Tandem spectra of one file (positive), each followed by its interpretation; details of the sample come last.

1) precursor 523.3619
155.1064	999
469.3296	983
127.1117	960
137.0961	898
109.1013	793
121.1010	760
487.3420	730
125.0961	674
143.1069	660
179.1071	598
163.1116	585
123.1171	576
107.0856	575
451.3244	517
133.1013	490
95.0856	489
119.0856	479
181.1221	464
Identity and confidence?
The ion is C30H51O7+. Class: Prenol lipids. (p = 0.99). tR 657 s.
Annotated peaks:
95.0856: C7H11+
107.0856: C8H11+
109.1013: C8H13+
119.0856: C9H11+
121.1010: C9H13+
123.1171: C9H15+
125.0961: C8H13O+
127.1117: C8H15O+
133.1013: C10H13+
137.0961: C9H13O+
143.1069: C8H15O2+
155.1064: C9H15O2+
163.1116: C11H15O+
179.1071: C11H15O2+
181.1221: C11H17O2+
469.3296: C30H45O4+ (loss of 3 H2O)
487.3420: C30H47O5+ (loss of 2 H2O)

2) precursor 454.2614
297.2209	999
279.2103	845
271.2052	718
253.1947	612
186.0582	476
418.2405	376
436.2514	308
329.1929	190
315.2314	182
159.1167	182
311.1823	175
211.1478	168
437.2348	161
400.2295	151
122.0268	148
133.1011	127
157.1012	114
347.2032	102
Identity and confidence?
Tentative composition C24H40NO5S+. (p = 0.73). tR 659 s.
Annotated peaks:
122.0268: C3H8NO2S+
133.1011: C10H13+
157.1012: C12H13+
159.1167: C12H15+
186.0582: C8H12NO2S+
211.1478: C16H19+
253.1947: C19H25+
271.2052: C19H27O+ (loss of C5H13NO4S)
279.2103: C21H27+ (loss of C3H13NO5S)
297.2209: C21H29O+ (loss of C3H11NO4S)
311.1823: C21H27S+ (loss of C3H13NO5)
315.2314: C21H31O2+ (loss of C3H9NO3S)
329.1929: C21H29OS+ (loss of C3H11NO4)
347.2032: C21H31O2S+ (loss of C3H9NO3)
400.2295: C24H34NO2S+ (loss of 3 H2O)
418.2405: C24H36NO3S+ (loss of 2 H2O)
436.2514: C24H38NO4S+ (loss of H2O)
437.2348: C24H37O5S+ (loss of NH3)

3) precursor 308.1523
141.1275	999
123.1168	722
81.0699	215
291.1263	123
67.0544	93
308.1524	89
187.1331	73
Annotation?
The ion is C13H26NO5S+. (p = 0.95). tR 649 s.
Annotated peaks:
67.0544: C5H7+
81.0699: C6H9+
123.1168: C9H15+ (loss of C4H11NO5S)
141.1275: C9H17O+ (loss of C4H9NO4S)
187.1331: C10H19O3+ (loss of C3H7NO2S)
291.1263: C13H23O5S+ (loss of NH3)
308.1524: precursor

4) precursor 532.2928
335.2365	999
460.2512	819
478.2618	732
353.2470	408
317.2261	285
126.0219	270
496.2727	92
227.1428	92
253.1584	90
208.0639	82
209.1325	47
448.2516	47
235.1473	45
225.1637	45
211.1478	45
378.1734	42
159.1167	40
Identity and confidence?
C26H46NO8S+; most likely C26H45NO8S as [M+H]+. No structure assigned. Class: Steroids and steroid derivatives. (p = 0.96). tR 655 s.
Annotated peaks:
126.0219: C2H8NO3S+
159.1167: C12H15+
208.0639: C7H14NO4S+
209.1325: C16H17+
211.1478: C16H19+
225.1637: C17H21+
227.1428: C16H19O+
235.1473: C18H19+
253.1584: C18H21O+
317.2261: C24H29+
335.2365: C24H31O+ (loss of C2H15NO7S)
353.2470: C24H33O2+ (loss of C2H13NO6S)
448.2516: C25H38NO4S+ (loss of CH8O4)
460.2512: C26H38NO4S+ (loss of H8O4)
478.2618: C26H40NO5S+ (loss of 3 H2O)
496.2727: C26H42NO6S+ (loss of 2 H2O)
Candidates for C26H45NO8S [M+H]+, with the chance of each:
5% CC(CCC(=O)NCCS(=O)(=O)O)C1CCC2C3C(O)CC4C(O)C(O)CCC4(C)C3CC(O)C12C
4% CC(CCC(=O)NCCS(=O)(=O)O)C1CCC2C3C(O)C(O)C4CC(O)CCC4(C)C3CC(O)C12C (in silico)
4% CC(CCC(=O)NCCS(=O)(=O)O)C1CCC2(O)C3C(O)CC4CC(O)CC(O)C4(C)C3CCC12C
87% other

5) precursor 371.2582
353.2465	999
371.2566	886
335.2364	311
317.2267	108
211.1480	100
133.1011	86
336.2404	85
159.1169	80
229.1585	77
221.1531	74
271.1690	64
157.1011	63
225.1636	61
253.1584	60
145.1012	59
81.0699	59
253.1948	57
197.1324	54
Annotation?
The ion is C24H35O3+. Class: Steroids and steroid derivatives. (p = 1.00). tR 663 s.
Annotated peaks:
81.0699: C6H9+
133.1011: C10H13+
145.1012: C11H13+
157.1011: C12H13+
159.1169: C12H15+
197.1324: C15H17+ (loss of C9H18O3)
211.1480: C16H19+ (loss of C8H16O3)
221.1531: C14H21O2+ (loss of C10H14O)
225.1636: C17H21+ (loss of C7H14O3)
229.1585: C16H21O+ (loss of C8H14O2)
253.1584: C18H21O+ (loss of C6H14O2)
253.1948: C19H25+ (loss of C5H10O3)
271.1690: C18H23O2+ (loss of C6H12O)
317.2267: C24H29+ (loss of 3 H2O)
335.2364: C24H31O+ (loss of 2 H2O)
353.2465: C24H33O2+ (loss of H2O)
371.2566: precursor

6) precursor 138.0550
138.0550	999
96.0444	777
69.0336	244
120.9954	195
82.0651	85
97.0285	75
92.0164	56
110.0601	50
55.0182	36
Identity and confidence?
The ion is C7H8NO2+. Possibly formed in the source. (p = 1.00). tR 648 s.
Annotated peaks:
55.0182: C3H3O+ (loss of C4H5NO)
69.0336: C4H5O+ (loss of C3H3NO)
82.0651: C5H8N+ (loss of C2O2)
96.0444: C5H6NO+ (loss of C2H2O)
97.0285: C5H5O2+ (loss of C2H3N)
110.0601: C6H8NO+ (loss of CO)
138.0550: precursor

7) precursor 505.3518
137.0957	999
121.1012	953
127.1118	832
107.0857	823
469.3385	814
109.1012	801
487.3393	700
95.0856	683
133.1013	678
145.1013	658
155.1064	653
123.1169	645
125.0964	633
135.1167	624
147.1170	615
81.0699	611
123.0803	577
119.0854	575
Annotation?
The ion is C30H49O6+. Another ion of the same compound would help confirm this. (p = 0.95). tR 649 s.
Annotated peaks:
81.0699: C6H9+
95.0856: C7H11+
107.0857: C8H11+
109.1012: C8H13+
119.0854: C9H11+
121.1012: C9H13+
123.0803: C8H11O+
123.1169: C9H15+
125.0964: C8H13O+
127.1118: C8H15O+
133.1013: C10H13+
135.1167: C10H15+
137.0957: C9H13O+
145.1013: C11H13+
147.1170: C11H15+
155.1064: C9H15O2+

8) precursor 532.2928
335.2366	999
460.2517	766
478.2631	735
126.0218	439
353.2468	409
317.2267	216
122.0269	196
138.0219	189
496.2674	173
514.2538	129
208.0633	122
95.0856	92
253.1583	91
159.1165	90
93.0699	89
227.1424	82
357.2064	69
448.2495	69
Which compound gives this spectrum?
C26H46NO8S+; most likely C26H45NO8S as [M+H]+. No structure assigned. (p = 0.92). tR 662 s.
Annotated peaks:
93.0699: C7H9+
95.0856: C7H11+
122.0269: C3H8NO2S+
126.0218: C2H8NO3S+
138.0219: C3H8NO3S+
159.1165: C12H15+
208.0633: C7H14NO4S+
227.1424: C16H19O+
253.1583: C18H21O+
317.2267: C24H29+
335.2366: C24H31O+ (loss of C2H15NO7S)
353.2468: C24H33O2+ (loss of C2H13NO6S)
460.2517: C26H38NO4S+ (loss of H8O4)
478.2631: C26H40NO5S+ (loss of 3 H2O)
Candidates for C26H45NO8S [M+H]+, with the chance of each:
5% CC(CCC(=O)NCCS(=O)(=O)O)C1CCC2C3C(O)CC4C(O)C(O)CCC4(C)C3CC(O)C12C
4% CC(CCC(=O)NCCS(=O)(=O)O)C1CCC2C3C(O)C(O)C4CC(O)CCC4(C)C3CC(O)C12C (in silico)
4% CC(CCC(=O)NCCS(=O)(=O)O)C1CCC2(O)C3C(O)CC4CC(O)CC(O)C4(C)C3CCC12C
87% other

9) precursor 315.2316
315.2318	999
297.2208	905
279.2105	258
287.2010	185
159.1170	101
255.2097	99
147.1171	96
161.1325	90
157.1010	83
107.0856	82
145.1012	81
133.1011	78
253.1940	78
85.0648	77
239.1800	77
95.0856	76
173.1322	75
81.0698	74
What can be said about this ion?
The ion is C21H31O2+. Class: Steroids and steroid derivatives. (p = 1.00). tR 657 s.
Annotated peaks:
81.0698: C6H9+
85.0648: C5H9O+
95.0856: C7H11+
107.0856: C8H11+
133.1011: C10H13+ (loss of C11H18O2)
145.1012: C11H13+ (loss of C10H18O2)
147.1171: C11H15+ (loss of C10H16O2)
157.1010: C12H13+ (loss of C9H18O2)
159.1170: C12H15+ (loss of C9H16O2)
161.1325: C12H17+ (loss of C9H14O2)
173.1322: C13H17+ (loss of C8H14O2)
239.1800: C18H23+ (loss of C3H8O2)
253.1940: C19H25+ (loss of C2H6O2)
255.2097: C19H27+ (loss of C2H4O2)
279.2105: C21H27+ (loss of 2 H2O)
287.2010: C19H27O2+ (loss of C2H4)
297.2208: C21H29O+ (loss of H2O)
315.2318: precursor

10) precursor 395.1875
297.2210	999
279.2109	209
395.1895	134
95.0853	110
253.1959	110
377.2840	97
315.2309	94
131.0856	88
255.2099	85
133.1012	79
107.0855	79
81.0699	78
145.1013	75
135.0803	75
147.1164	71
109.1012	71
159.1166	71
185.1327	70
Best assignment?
Level 4: C21H30O5S | [M+H]+. tR 654 s.
Annotated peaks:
81.0699: C6H9+
95.0853: C7H11+
107.0855: C8H11+
109.1012: C8H13+
131.0856: C10H11+
133.1012: C10H13+
135.0803: C9H11O+
145.1013: C11H13+
147.1164: C11H15+
159.1166: C12H15+
185.1327: C14H17+
253.1959: C19H25+ (loss of C2H6O5S)
255.2099: C19H27+ (loss of C2H4O5S)
297.2210: C21H29O+ (loss of H2O4S)
315.2309: C21H31O2+ (loss of SO3)
395.1895: precursor

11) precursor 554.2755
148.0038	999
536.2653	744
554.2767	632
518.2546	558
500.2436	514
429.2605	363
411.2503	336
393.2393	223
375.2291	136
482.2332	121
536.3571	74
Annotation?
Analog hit: Taurodeoxycholic acid | CC(CCC(=O)NCCS(=O)(=O)O)C1CCC2C3CCC4CC(O)CCC4(C)C3CC(O)C12C | [M+Na]+ | delta +31.9898 | +O2. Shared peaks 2, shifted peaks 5. That gives C26H45NO8S ([M+Na]+). The formula is firmer than the structure. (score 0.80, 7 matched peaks). tR 659 s.
Annotated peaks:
429.2605: C24H38NaO5+ (loss of C2H7NO3S)
536.2653: C26H43NNaO7S+ (loss of H2O)
554.2767: precursor

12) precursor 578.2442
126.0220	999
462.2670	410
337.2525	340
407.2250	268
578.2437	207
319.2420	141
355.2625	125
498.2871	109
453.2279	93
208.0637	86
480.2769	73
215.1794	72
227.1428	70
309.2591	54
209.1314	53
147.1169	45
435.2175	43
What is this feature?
The ion is C26H44NO9S2+. (p = 1.00). tR 652 s.
Annotated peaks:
126.0220: C2H8NO3S+
147.1169: C11H15+
208.0637: C7H14NO4S+
209.1314: C16H17+
215.1794: C16H23+
227.1428: C16H19O+
319.2420: C24H31+
337.2525: C24H33O+
355.2625: C24H35O2+
407.2250: C23H35O4S+ (loss of C3H9NO5S)
480.2769: C26H42NO5S+ (loss of H2O4S)
498.2871: C26H44NO6S+ (loss of SO3)
578.2437: precursor

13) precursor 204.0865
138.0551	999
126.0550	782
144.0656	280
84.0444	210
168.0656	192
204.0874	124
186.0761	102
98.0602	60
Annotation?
[M+H-H2O]+, C8H15NO6, CC(=O)NC1C(O)OC(CO)C(O)C1O, N-acetylglucosamine [level 2] Isomers are not excluded. tR 653 s.
Annotated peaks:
84.0444: C4H6NO+ (loss of C4H8O4)
98.0602: C5H8NO+ (loss of C3H6O4)
126.0550: C6H8NO2+ (loss of C2H6O3)
138.0551: C7H8NO2+ (loss of CH6O3)
144.0656: C6H10NO3+ (loss of C2H4O2)
168.0656: C8H10NO3+ (loss of 2 H2O)
186.0761: C8H12NO4+ (loss of H2O)
204.0874: precursor

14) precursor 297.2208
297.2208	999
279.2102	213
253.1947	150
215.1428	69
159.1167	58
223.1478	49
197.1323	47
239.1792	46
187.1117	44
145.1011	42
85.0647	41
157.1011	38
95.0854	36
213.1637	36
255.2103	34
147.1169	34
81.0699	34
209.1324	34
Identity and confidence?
The ion is C21H29O+. (p = 1.00). tR 655 s.
Annotated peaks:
81.0699: C6H9+
85.0647: C5H9O+
95.0854: C7H11+
145.1011: C11H13+ (loss of C10H16O)
147.1169: C11H15+ (loss of C10H14O)
157.1011: C12H13+ (loss of C9H16O)
159.1167: C12H15+ (loss of C9H14O)
187.1117: C13H15O+ (loss of C8H14)
197.1323: C15H17+ (loss of C6H12O)
209.1324: C16H17+ (loss of C5H12O)
213.1637: C16H21+ (loss of C5H8O)
215.1428: C15H19O+ (loss of C6H10)
223.1478: C17H19+ (loss of C4H10O)
239.1792: C18H23+ (loss of C3H6O)
253.1947: C19H25+ (loss of C2H4O)
255.2103: C19H27+ (loss of C2H2O)
279.2102: C21H27+ (loss of H2O)
297.2208: precursor

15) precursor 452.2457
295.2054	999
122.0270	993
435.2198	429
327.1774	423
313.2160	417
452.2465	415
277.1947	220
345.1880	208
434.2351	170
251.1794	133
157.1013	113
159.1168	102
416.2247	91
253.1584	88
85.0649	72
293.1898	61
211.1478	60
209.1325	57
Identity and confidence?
Tentative composition C24H38NO5S+. Class: Steroids and steroid derivatives. (p = 0.82). tR 656 s.
Annotated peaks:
85.0649: C5H9O+
122.0270: C3H8NO2S+
157.1013: C12H13+
159.1168: C12H15+
209.1325: C16H17+
211.1478: C16H19+
251.1794: C19H23+
253.1584: C18H21O+ (loss of C6H17NO4S)
277.1947: C21H25+ (loss of C3H13NO5S)
293.1898: C21H25O+ (loss of C3H13NO4S)
295.2054: C21H27O+ (loss of C3H11NO4S)
313.2160: C21H29O2+ (loss of C3H9NO3S)
327.1774: C21H27OS+ (loss of C3H11NO4)
345.1880: C21H29O2S+ (loss of C3H9NO3)
416.2247: C24H34NO3S+ (loss of 2 H2O)
434.2351: C24H36NO4S+ (loss of H2O)
435.2198: C24H35O5S+ (loss of NH3)
452.2465: precursor

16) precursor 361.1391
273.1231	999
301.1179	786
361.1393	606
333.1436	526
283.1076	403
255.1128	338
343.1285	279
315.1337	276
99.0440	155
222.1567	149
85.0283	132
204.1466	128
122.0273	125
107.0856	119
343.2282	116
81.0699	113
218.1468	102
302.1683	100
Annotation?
C18H21N2O6+; most likely C18H20N2O6 as [M+H]+. No structure assigned. (p = 0.77). tR 651 s.
Annotated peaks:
81.0699: C6H9+
85.0283: C4H5O2+
99.0440: C5H7O2+
107.0856: C8H11+
255.1128: C15H15N2O2+ (loss of C3H6O4)
273.1231: C15H17N2O3+ (loss of C3H4O3)
283.1076: C16H15N2O3+ (loss of C2H6O3)
301.1179: C16H17N2O4+ (loss of C2H4O2)
315.1337: C17H19N2O4+ (loss of CH2O2)
333.1436: C17H21N2O5+ (loss of CO)
343.1285: C18H19N2O5+ (loss of H2O)
361.1393: precursor

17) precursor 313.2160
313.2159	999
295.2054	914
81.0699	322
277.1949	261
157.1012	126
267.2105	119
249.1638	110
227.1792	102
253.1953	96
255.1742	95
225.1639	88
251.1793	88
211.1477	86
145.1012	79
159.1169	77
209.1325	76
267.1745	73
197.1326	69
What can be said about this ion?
The ion is C21H29O2+. (p = 1.00) Possibly an in-source product of scan 15. tR 657 s.
Annotated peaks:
81.0699: C6H9+
145.1012: C11H13+ (loss of C10H16O2)
157.1012: C12H13+ (loss of C9H16O2)
159.1169: C12H15+ (loss of C9H14O2)
197.1326: C15H17+ (loss of C6H12O2)
209.1325: C16H17+ (loss of C5H12O2)
211.1477: C16H19+ (loss of C5H10O2)
225.1639: C17H21+ (loss of C4H8O2)
227.1792: C17H23+ (loss of C4H6O2)
249.1638: C19H21+ (loss of C2H8O2)
251.1793: C19H23+ (loss of C2H6O2)
253.1953: C19H25+ (loss of C2H4O2)
255.1742: C18H23O+ (loss of C3H6O)
267.1745: C19H23O+ (loss of C2H6O)
267.2105: C20H27+ (loss of CH2O2)
277.1949: C21H25+ (loss of 2 H2O)
295.2054: C21H27O+ (loss of H2O)
313.2159: precursor

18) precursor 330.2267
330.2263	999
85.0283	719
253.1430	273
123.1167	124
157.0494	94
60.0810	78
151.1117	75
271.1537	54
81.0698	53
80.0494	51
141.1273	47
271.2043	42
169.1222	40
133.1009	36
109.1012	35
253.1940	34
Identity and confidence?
Lipid: CAR 10:1;O (C17H31NO5, [M+H]+). Only the carbons, unsaturation and extra oxygens of the chain are known. tR 655 s.
Annotated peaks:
60.0810: C3H10N+
80.0494: C5H6N+
81.0698: C6H9+
85.0283: C4H5O2+
109.1012: C8H13+
123.1167: C9H15+
133.1009: C10H13+ (loss of C7H19NO5)
141.1273: C9H17O+ (loss of C8H15NO4)
151.1117: C10H15O+ (loss of C7H17NO4)
157.0494: C7H9O4+ (loss of C10H23NO)
169.1222: C10H17O2+ (loss of C7H15NO3)
253.1430: C14H21O4+ (loss of C3H11NO)
271.1537: C14H23O5+ (loss of C3H9N)
330.2263: precursor

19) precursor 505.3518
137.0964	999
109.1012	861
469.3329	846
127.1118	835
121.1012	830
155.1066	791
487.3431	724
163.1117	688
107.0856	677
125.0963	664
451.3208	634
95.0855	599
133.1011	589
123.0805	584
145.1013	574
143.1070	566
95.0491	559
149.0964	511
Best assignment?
The ion is C30H49O6+. (p = 1.00). tR 656 s.
Annotated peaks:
95.0491: C6H7O+
95.0855: C7H11+
107.0856: C8H11+
109.1012: C8H13+
121.1012: C9H13+
123.0805: C8H11O+
125.0963: C8H13O+
127.1118: C8H15O+
133.1011: C10H13+
137.0964: C9H13O+
143.1070: C8H15O2+
145.1013: C11H13+
149.0964: C10H13O+
155.1066: C9H15O2+
163.1117: C11H15O+
451.3208: C30H43O3+ (loss of 3 H2O)
469.3329: C30H45O4+ (loss of 2 H2O)
487.3431: C30H47O5+ (loss of H2O)

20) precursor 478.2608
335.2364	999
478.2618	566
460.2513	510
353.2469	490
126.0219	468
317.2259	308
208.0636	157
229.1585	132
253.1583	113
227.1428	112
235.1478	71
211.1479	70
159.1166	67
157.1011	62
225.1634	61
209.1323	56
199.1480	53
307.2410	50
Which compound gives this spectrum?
The ion is C26H40NO5S+. Possibly formed in the source. (p = 1.00). tR 656 s.
Annotated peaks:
126.0219: C2H8NO3S+
157.1011: C12H13+
159.1166: C12H15+
199.1480: C15H19+
208.0636: C7H14NO4S+
209.1323: C16H17+
211.1479: C16H19+
225.1634: C17H21+
227.1428: C16H19O+
229.1585: C16H21O+
235.1478: C18H19+
253.1583: C18H21O+
307.2410: C23H31+ (loss of C3H9NO5S)
317.2259: C24H29+ (loss of C2H11NO5S)
335.2364: C24H31O+ (loss of C2H9NO4S)
353.2469: C24H33O2+ (loss of C2H7NO3S)
460.2513: C26H38NO4S+ (loss of H2O)
478.2618: precursor

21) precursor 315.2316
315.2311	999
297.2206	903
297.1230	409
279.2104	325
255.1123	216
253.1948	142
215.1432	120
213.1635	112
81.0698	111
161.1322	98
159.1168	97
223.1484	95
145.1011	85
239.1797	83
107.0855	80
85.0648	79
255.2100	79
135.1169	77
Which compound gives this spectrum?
The ion is C21H31O2+. Class: Steroids and steroid derivatives. (p = 1.00). tR 650 s.
Annotated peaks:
81.0698: C6H9+
85.0648: C5H9O+
107.0855: C8H11+
135.1169: C10H15+ (loss of C11H16O2)
145.1011: C11H13+ (loss of C10H18O2)
159.1168: C12H15+ (loss of C9H16O2)
161.1322: C12H17+ (loss of C9H14O2)
213.1635: C16H21+ (loss of C5H10O2)
215.1432: C15H19O+ (loss of C6H12O)
239.1797: C18H23+ (loss of C3H8O2)
253.1948: C19H25+ (loss of C2H6O2)
255.2100: C19H27+ (loss of C2H4O2)
279.2104: C21H27+ (loss of 2 H2O)
297.2206: C21H29O+ (loss of H2O)
315.2311: precursor
Candidates, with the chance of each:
9% CC(=O)C1CCC2(O)C3CCC4=CC(O)CCC4(C)C3CCC12C as [M+H-H2O]+
7% Alfaxalone, CC(=O)C1CCC2C3CCC4CC(O)CCC4(C)C3C(=O)CC12C as [M+H-H2O]+
5% 16-Dehydropregnenolone, CC(=O)C1=CCC2C3CC=C4CC(O)CCC4(C)C3CCC12C as [M+H]+
5% 7alpha-hydroxypregnenolone, CC(=O)C1CCC2C3C(O)C=C4CC(O)CCC4(C)C3CCC12C as [M+H-H2O]+
74% other

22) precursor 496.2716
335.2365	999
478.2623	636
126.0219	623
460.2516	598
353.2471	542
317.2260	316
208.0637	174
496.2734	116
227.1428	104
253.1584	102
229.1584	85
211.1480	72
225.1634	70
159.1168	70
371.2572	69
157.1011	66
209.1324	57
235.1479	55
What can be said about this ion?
The ion is C26H42NO6S+. Class: Steroids and steroid derivatives. (p = 1.00). tR 656 s.
Annotated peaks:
126.0219: C2H8NO3S+
157.1011: C12H13+
159.1168: C12H15+
208.0637: C7H14NO4S+
209.1324: C16H17+
211.1480: C16H19+
225.1634: C17H21+
227.1428: C16H19O+
229.1584: C16H21O+
235.1479: C18H19+
253.1584: C18H21O+
317.2260: C24H29+ (loss of C2H13NO6S)
335.2365: C24H31O+ (loss of C2H11NO5S)
353.2471: C24H33O2+ (loss of C2H9NO4S)
371.2572: C24H35O3+ (loss of C2H7NO3S)
460.2516: C26H38NO4S+ (loss of 2 H2O)
478.2623: C26H40NO5S+ (loss of H2O)
496.2734: precursor

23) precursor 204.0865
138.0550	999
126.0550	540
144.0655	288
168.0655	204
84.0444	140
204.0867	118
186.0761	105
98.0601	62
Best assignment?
The ion is C8H14NO5+. Class: Organooxygen compounds. (p = 1.00). tR 646 s.
Annotated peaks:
84.0444: C4H6NO+ (loss of C4H8O4)
98.0601: C5H8NO+ (loss of C3H6O4)
126.0550: C6H8NO2+ (loss of C2H6O3)
138.0550: C7H8NO2+ (loss of CH6O3)
144.0655: C6H10NO3+ (loss of C2H4O2)
168.0655: C8H10NO3+ (loss of 2 H2O)
186.0761: C8H12NO4+ (loss of H2O)
204.0867: precursor

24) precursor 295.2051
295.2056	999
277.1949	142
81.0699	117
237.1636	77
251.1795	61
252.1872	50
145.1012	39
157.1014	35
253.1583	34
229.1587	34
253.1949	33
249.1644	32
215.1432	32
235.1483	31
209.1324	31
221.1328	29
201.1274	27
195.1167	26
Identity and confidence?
The ion is C21H27O+. (p = 0.97). tR 657 s.
Annotated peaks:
81.0699: C6H9+
145.1012: C11H13+ (loss of C10H14O)
157.1014: C12H13+ (loss of C9H14O)
195.1167: C15H15+ (loss of C6H12O)
201.1274: C14H17O+ (loss of C7H10)
209.1324: C16H17+ (loss of C5H10O)
215.1432: C15H19O+ (loss of C6H8)
221.1328: C17H17+ (loss of C4H10O)
229.1587: C16H21O+ (loss of C5H6)
235.1483: C18H19+ (loss of C3H8O)
237.1636: C18H21+ (loss of C3H6O)
249.1644: C19H21+ (loss of C2H6O)
251.1795: C19H23+ (loss of C2H4O)
252.1872: C19H24+•
253.1583: C18H21O+ (loss of C3H6)
253.1949: C19H25+ (loss of C2H2O)
277.1949: C21H25+ (loss of H2O)
295.2056: precursor

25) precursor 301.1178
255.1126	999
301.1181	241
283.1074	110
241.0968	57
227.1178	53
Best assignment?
The ion is C16H17N2O4+. (p = 1.00). tR 646 s.
Annotated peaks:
227.1178: C14H15N2O+ (loss of C2H2O3)
241.0968: C14H13N2O2+ (loss of C2H4O2)
255.1126: C15H15N2O2+ (loss of CH2O2)
283.1074: C16H15N2O3+ (loss of H2O)
301.1181: precursor

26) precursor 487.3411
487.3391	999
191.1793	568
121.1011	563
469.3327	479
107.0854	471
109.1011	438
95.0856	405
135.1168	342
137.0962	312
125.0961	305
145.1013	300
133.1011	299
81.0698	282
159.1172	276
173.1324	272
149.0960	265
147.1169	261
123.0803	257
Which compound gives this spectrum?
The ion is C30H47O5+. (p = 1.00). tR 649 s.
Annotated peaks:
81.0698: C6H9+
95.0856: C7H11+
107.0854: C8H11+
109.1011: C8H13+
121.1011: C9H13+
123.0803: C8H11O+
125.0961: C8H13O+
133.1011: C10H13+
135.1168: C10H15+
137.0962: C9H13O+
145.1013: C11H13+
147.1169: C11H15+
149.0960: C10H13O+
159.1172: C12H15+
173.1324: C13H17+
191.1793: C14H23+
469.3327: C30H45O4+ (loss of H2O)
487.3391: precursor

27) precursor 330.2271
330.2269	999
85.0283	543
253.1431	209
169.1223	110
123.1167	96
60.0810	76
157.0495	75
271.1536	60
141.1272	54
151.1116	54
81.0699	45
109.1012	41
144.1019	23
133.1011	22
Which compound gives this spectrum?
CAR 10:1;O, C17H31NO5, [M+H]+; acylcarnitine by its class-specific fragments. tR 662 s.
Annotated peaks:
60.0810: C3H10N+
81.0699: C6H9+
85.0283: C4H5O2+
109.1012: C8H13+
123.1167: C9H15+
133.1011: C10H13+ (loss of C7H19NO5)
141.1272: C9H17O+ (loss of C8H15NO4)
144.1019: C7H14NO2+ (loss of C10H18O3)
151.1116: C10H15O+ (loss of C7H17NO4)
157.0495: C7H9O4+ (loss of C10H23NO)
169.1223: C10H17O2+ (loss of C7H15NO3)
253.1431: C14H21O4+ (loss of C3H11NO)
271.1536: C14H23O5+ (loss of C3H9N)
330.2269: precursor

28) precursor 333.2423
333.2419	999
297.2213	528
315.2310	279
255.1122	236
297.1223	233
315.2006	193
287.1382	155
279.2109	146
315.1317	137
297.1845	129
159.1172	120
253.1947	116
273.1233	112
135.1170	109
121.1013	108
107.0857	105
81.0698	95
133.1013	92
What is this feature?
The ion is C21H33O3+. Class: Steroids and steroid derivatives. (p = 1.00). tR 649 s.
Annotated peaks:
81.0698: C6H9+
107.0857: C8H11+
121.1013: C9H13+
133.1013: C10H13+
135.1170: C10H15+ (loss of C11H18O3)
159.1172: C12H15+ (loss of C9H18O3)
253.1947: C19H25+ (loss of C2H8O3)
279.2109: C21H27+ (loss of 3 H2O)
297.2213: C21H29O+ (loss of 2 H2O)
315.2310: C21H31O2+ (loss of H2O)
333.2419: precursor
Candidates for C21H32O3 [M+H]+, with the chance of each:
14% CC(=O)C1CCC2C3CC4OCC5(CCC(O)CC45)C3CCC12C
13% Alfaxalone, CC(=O)C1CCC2C3CCC4CC(O)CCC4(C)C3C(=O)CC12C
7% CC1OC2C(=O)C3C(CCC4CC(O)CCC43C)C3CCC1C23C
5% CC(=O)C1CCC2C3CCC4CCC(O)CC4(C)C3C(=O)CC12C
61% other

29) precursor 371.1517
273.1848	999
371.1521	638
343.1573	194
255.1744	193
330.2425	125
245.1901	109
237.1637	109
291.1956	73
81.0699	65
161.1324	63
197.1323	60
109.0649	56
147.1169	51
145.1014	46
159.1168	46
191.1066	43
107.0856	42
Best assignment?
C18H27O6S+; most likely C18H26O6S as [M+H]+. No structure assigned. (p = 0.92). tR 653 s.
Annotated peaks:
81.0699: C6H9+
107.0856: C8H11+
109.0649: C7H9O+
145.1014: C11H13+
147.1169: C11H15+
159.1168: C12H15+
161.1324: C12H17+
191.1066: C12H15O2+ (loss of C6H12O4S)
197.1323: C15H17+ (loss of C3H10O6S)
245.1901: C17H25O+ (loss of CH2O5S)
273.1848: C18H25O2+ (loss of H2O4S)
291.1956: C18H27O3+ (loss of SO3)
343.1573: C17H27O5S+ (loss of CO)
371.1521: precursor

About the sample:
Organism or sample type: Homo sapiens
Material: meconium
Method: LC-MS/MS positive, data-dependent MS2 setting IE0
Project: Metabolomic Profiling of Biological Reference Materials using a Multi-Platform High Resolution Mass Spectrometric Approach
Tags: Metabolomics, Biofluid
MassIVE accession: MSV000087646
